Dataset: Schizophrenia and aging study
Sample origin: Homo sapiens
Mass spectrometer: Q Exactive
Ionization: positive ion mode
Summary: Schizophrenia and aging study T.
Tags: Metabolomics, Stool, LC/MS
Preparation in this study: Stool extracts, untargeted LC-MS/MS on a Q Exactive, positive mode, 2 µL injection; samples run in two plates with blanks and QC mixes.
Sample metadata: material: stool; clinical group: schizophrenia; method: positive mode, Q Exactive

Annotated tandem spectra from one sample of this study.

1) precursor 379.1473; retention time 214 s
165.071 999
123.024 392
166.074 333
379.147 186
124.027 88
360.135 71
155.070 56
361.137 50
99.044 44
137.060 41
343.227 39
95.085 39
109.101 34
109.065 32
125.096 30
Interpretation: Not annotated.

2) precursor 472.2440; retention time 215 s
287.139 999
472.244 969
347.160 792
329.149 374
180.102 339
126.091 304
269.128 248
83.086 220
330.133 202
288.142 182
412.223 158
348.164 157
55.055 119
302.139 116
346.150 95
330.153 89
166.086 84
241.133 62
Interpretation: C25H34N3O6+; most likely C25H33N3O6 as [M+H]+. No structure assigned.

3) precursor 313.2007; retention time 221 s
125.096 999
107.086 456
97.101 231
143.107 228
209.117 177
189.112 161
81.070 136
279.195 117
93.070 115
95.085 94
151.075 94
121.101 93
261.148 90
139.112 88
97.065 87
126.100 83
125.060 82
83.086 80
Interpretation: Tentative composition C17H29O5+.

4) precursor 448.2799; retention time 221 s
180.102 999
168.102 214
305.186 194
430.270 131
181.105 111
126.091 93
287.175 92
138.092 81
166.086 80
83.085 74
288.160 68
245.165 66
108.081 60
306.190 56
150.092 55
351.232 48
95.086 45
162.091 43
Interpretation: Tentative composition C24H38N3O5+.

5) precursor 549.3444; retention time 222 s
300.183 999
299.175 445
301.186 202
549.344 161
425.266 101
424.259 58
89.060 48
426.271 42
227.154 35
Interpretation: Not annotated.

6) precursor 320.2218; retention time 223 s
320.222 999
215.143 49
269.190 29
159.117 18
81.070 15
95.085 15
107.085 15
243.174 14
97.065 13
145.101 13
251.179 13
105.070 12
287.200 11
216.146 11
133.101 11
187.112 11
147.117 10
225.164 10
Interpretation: C19H30NO3+; most likely C19H29NO3 as [M+H]+. No structure assigned.
Candidates for C19H29NO3 [M+H]+, with the chance of each: 0.11 CC12CCC3C(CC(=NO)C4CC(O)CCC43C)C1CCC2=O (in silico) | 0.09 CC12CCC3C(CC(O)C4CC(=NO)CCC43C)C1CCC2=O | 0.08 CC12CCC(O)CC1=CC(N=O)C1C2CCC2(C)C(O)CCC12 | 0.72 none of these

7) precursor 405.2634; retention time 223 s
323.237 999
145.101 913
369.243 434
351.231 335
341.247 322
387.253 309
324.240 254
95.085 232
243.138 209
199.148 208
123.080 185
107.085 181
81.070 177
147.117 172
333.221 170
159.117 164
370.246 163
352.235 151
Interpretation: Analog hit: 12-Ketolithocholic acid | CC(CCC(=O)O)C1CCC2C3CCC4CC(O)CCC4(C)C3CC(=O)C12C | [M+H]+ | delta +13.9793 | +O -H2. (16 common, 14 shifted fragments) That gives C24H36O5 ([M+H]+). The scaffold is a hypothesis.

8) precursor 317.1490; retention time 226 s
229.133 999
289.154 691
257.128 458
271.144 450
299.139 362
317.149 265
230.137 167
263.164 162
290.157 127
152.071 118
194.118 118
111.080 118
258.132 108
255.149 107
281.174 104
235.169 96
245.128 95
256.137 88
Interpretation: C17H21N2O4+; most likely C17H20N2O4 as [M+H]+. No structure assigned.
Candidates for C17H20N2O4 [M+H]+, with the chance of each: 0.11 CCC1=C(C)C(=O)NC1=Cc1[nH]c(C=O)c(CCC(=O)O)c1C (in silico) | 0.05 CCC1=C(C)C(=Cc2[nH]c(C=O)c(CCC(=O)O)c2C)NC1=O (in silico) | 0.84 none of these

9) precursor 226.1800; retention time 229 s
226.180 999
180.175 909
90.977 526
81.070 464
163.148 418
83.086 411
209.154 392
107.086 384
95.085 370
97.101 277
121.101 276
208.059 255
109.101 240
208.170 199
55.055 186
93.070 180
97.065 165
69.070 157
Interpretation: The ion is C13H24NO2+.
Candidates, with the chance of each: 0.09 13-amino-13-oxotridecanoic acid, NC(=O)CCCCCCCCCCCC(=O)O as [M+H-H2O]+ (in silico) | 0.03 azacyclotetradecane-2,14-dione, O=C1CCCCCCCCCCCC(=O)N1 as [M+H]+ | 0.03 12-(methylamino)-12-oxododecanoic acid, CNC(=O)CCCCCCCCCCC(=O)O as [M+H-H2O]+ | 0.85 none of these

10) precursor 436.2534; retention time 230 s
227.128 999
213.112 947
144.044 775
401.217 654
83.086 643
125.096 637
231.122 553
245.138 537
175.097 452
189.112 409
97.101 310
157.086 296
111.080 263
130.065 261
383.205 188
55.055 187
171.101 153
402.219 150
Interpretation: The ion is C20H38NO9+.

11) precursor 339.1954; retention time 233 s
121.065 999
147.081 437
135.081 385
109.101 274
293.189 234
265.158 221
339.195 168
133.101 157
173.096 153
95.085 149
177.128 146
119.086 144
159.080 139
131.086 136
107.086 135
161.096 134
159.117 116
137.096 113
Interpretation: The ion is C22H27O3+.

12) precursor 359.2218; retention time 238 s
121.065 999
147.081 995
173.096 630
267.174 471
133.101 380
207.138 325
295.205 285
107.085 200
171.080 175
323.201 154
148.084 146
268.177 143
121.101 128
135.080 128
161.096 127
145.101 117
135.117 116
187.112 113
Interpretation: C22H31O4+; most likely C22H30O4 as [M+H]+. No structure assigned. Likely class: Steroids and steroid derivatives.

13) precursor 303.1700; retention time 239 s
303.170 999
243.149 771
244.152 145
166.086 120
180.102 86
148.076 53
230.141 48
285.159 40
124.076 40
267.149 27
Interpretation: The ion is C17H23N2O3+. Likely class: Tetrapyrroles and derivatives.

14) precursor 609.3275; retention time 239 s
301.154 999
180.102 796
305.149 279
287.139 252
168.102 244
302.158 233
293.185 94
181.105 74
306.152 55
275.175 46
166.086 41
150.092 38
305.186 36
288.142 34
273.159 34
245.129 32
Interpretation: The ion is C33H45N4O7+.

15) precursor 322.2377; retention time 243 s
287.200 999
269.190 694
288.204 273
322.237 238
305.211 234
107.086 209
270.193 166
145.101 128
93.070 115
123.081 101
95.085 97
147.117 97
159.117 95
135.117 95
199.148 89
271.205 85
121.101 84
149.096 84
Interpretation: The ion is C19H32NO3+.

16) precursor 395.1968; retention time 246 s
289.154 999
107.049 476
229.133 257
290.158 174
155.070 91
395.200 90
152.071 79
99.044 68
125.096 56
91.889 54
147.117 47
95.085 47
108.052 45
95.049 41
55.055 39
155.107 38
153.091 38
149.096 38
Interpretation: C23H27N2O4+; most likely C23H26N2O4 as [M+H]+. No structure assigned.

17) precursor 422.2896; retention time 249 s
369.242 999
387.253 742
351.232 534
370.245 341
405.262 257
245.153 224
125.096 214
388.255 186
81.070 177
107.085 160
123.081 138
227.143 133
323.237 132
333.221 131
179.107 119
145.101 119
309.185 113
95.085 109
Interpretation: C24H40NO5+; most likely C24H36O5 as [M+NH4]+. No structure assigned.

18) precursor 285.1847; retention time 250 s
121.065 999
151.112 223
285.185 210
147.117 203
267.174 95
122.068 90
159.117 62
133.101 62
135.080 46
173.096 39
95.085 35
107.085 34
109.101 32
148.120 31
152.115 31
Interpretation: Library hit: Androsta-1,4-Dien-3,17-Dione; C19H24O2; [M+H]+; C12=CC(=O)C=CC1(C)C1CCC3(C)C(=O)CCC3C1CC2.

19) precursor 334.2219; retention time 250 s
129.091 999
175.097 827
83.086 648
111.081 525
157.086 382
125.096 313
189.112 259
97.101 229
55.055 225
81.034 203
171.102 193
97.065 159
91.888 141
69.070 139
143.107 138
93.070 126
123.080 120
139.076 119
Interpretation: C16H32NO6+; most likely C16H28O6 as [M+NH4]+. No structure assigned.

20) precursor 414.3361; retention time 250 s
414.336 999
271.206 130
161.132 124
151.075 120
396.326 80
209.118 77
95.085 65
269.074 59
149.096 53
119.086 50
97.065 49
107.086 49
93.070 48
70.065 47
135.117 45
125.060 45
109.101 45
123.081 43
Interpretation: C27H44NO2+; most likely C27H43NO2 as [M+H]+. No structure assigned. Likely class: Steroids and steroid derivatives.
Candidates for C27H43NO2 [M+H]+, with the chance of each: 0.10 CC1CCC2(NC1)OC1CC3C4CCC5CCC=C(O)C5(C)C4CCC3(C)C1C2C | 0.09 CC1CCC2(NC1)OC1CC3C4CCC5C=C(O)CCC5(C)C4CCC3(C)C1C2C (in silico) | 0.81 none of these

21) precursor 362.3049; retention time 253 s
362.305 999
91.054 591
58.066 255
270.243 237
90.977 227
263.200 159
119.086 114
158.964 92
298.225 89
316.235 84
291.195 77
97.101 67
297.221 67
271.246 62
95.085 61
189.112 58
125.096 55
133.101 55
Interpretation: C23H40NO2+; most likely C23H40NO2 as [M]+. No structure assigned.
Candidates for C23H40NO2 [M]+, with the chance of each: 0.47 C[N+](C)(CCCCCCCCCCCCCC(=O)O)Cc1ccccc1 | 0.53 none of these

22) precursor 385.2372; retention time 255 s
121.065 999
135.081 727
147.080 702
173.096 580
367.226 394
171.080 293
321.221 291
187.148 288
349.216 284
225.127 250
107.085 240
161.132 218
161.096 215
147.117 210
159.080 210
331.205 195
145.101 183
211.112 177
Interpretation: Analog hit: prednisolone | CC12C=CC(=O)C=C1CCC1C2C(O)CC2(C)C1CCC2(O)C(=O)CO | [M+H-H2O]+ | delta +42.0470 | +C3H6. 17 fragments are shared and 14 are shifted. Ion formula C24H33O4+. The link is tentative.

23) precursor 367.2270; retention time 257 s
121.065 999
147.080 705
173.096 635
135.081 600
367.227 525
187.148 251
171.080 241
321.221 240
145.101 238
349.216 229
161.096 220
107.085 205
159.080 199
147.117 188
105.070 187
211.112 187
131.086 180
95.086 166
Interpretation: The ion is C24H31O3+. Co-elutes with 22, which gives this ion as a fragment: possibly formed in the source.

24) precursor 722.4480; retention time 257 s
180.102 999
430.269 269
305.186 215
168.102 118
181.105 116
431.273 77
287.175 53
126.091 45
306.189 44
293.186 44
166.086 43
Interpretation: Unknown.

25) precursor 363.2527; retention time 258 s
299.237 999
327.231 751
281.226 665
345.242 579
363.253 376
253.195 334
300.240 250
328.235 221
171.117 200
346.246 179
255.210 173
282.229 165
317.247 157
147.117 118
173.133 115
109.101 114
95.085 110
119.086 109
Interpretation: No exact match. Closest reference: Hecogenin, CC1CCC2(OC1)OC1CC3C4CCC5CC(O)CCC5(C)C4CC(=O)C3(C)C1C2C ([M+H]+ 431.3156), shifted by -68.0626 (-C5H8). (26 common, 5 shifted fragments) So [M+H]+ of C22H34O4. Treat the relationship as a lead only.

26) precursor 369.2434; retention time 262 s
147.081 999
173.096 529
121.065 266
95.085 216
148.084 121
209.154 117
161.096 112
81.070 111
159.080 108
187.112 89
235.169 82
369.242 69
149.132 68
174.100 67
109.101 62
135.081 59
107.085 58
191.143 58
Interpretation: Level 3: related to the [M+H-H2O]+ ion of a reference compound, CC(CCCO)C1CCC2C3C(O)CC4=CC(=O)C=CC4(C)C3CCC12C, with +O -H2 (+13.9793 Da). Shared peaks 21, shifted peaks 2. Ion formula C24H33O3+. The formula is firmer than the structure.

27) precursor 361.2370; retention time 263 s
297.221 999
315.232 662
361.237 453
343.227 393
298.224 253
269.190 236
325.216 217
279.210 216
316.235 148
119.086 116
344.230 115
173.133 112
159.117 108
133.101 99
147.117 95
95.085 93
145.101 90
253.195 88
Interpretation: C22H33O4+; most likely C22H32O4 as [M+H]+. No structure assigned.
Candidates for C22H32O4 [M+H]+, with the chance of each: 0.10 CC(C(=O)O)C1CCC2C3CCC4CC5CCC4(C)C3(O5)C(=O)CC12C | 0.03 CC(=O)C1(O)CCC2C3CC=C4CC(OC=O)CCC4(C)C3CCC21C | 0.03 CC(=O)C1(C(=O)O)CCC2C3CC=C4CC(O)CCC4(C)C3CCC21C | 0.84 none of these

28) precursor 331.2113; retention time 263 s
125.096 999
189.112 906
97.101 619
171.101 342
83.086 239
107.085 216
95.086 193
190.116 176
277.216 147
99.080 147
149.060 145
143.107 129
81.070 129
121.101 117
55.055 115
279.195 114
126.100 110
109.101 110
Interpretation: C17H31O6+; most likely C17H30O6 as [M+H]+. No structure assigned.
Candidates for C17H30O6 [M+H]+, with the chance of each: 0.10 O=C(O)CCCCCCCOC(=O)CCCCCCCC(=O)O (in silico) | 0.90 none of these

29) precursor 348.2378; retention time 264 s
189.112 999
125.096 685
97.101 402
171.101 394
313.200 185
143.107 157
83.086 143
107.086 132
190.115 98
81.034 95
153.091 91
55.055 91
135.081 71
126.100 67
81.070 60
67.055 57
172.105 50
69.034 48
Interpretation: C17H34NO6+; most likely C17H30O6 as [M+NH4]+. No structure assigned.
